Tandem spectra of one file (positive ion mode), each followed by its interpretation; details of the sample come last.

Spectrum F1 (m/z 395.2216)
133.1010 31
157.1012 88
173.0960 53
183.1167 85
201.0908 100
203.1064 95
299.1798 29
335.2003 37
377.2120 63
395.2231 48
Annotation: The ion is C25H31O4+. Estimated probability 0.99. tR 517 s.
Assigned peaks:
395.2231 = C25H31O4+ precursor
377.2120 = C25H29O3+ (loss of H2O)
335.2003 = C23H27O2+ (loss of C2H4O2)
299.1798 = C23H23+ (loss of C2H8O4)
203.1064 = C13H15O2+
201.0908 = C13H13O2+
183.1167 = C14H15+
173.0960 = C12H13O+
157.1012 = C12H13+
133.1010 = C10H13+

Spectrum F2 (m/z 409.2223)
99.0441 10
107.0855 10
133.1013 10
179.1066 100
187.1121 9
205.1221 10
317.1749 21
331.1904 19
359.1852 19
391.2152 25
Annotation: The ion is C22H33O7+. Estimated probability 0.93. tR 521 s.
Assigned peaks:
359.1852 = C21H27O5+ (loss of CH6O2)
331.1904 = C20H27O4+ (loss of C2H6O3)
317.1749 = C19H25O4+ (loss of C3H8O3)
205.1221 = C13H17O2+
187.1121 = C13H15O+
179.1066 = C11H15O2+
133.1013 = C10H13+
107.0855 = C8H11+
99.0441 = C5H7O2+

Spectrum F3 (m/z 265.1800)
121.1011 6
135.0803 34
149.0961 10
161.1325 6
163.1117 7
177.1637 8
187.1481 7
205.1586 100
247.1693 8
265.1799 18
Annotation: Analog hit: Canangalia H | COC(=O)C=C(C)CCC1C(C)(O)CCC(O)C1(C)C | [M+H-2H2O]+ | delta +15.9949 | +O. That gives C16H25O3+. The scaffold is a hypothesis. tR 525 s.
Assigned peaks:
265.1799 = C16H25O3+ precursor
205.1586 = C14H21O+ (loss of C2H4O2)
163.1117 = C11H15O+
161.1325 = C12H17+
149.0961 = C10H13O+
135.0803 = C9H11O+

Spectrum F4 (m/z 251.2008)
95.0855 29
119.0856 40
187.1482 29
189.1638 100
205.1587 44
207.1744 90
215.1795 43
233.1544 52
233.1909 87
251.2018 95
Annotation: The ion is C16H27O2+. Estimated probability 1.00. tR 529 s.
Assigned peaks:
251.2018 = C16H27O2+ precursor
233.1909 = C16H25O+ (loss of H2O)
215.1795 = C16H23+ (loss of 2 H2O)
207.1744 = C14H23O+ (loss of C2H4O)
205.1587 = C14H21O+ (loss of C2H6O)
189.1638 = C14H21+ (loss of C2H6O2)
187.1482 = C14H19+ (loss of C2H8O2)
119.0856 = C9H11+
95.0855 = C7H11+

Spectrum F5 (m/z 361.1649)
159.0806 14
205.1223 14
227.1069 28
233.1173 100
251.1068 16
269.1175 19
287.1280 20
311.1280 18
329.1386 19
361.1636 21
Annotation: The ion is C20H25O6+. Estimated probability 0.99. tR 531 s.
Assigned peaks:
361.1636 = C20H25O6+ precursor
329.1386 = C19H21O5+ (loss of CH4O)
311.1280 = C19H19O4+ (loss of CH6O2)
287.1280 = C17H19O4+ (loss of C3H6O2)
269.1175 = C17H17O3+ (loss of C3H8O3)
251.1068 = C17H15O2+
233.1173 = C14H17O3+
227.1069 = C15H15O2+
205.1223 = C13H17O2+
159.0806 = C11H11O+

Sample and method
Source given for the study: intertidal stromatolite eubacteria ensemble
Acquired on: Q Exactive
Study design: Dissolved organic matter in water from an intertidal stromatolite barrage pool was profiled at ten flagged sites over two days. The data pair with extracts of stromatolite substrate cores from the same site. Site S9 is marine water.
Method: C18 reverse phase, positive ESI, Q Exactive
Extract: methanol (100%)
Setting: stromatolite barrage pool
Site: S4
Material: pool water (dissolved organic matter)
Project: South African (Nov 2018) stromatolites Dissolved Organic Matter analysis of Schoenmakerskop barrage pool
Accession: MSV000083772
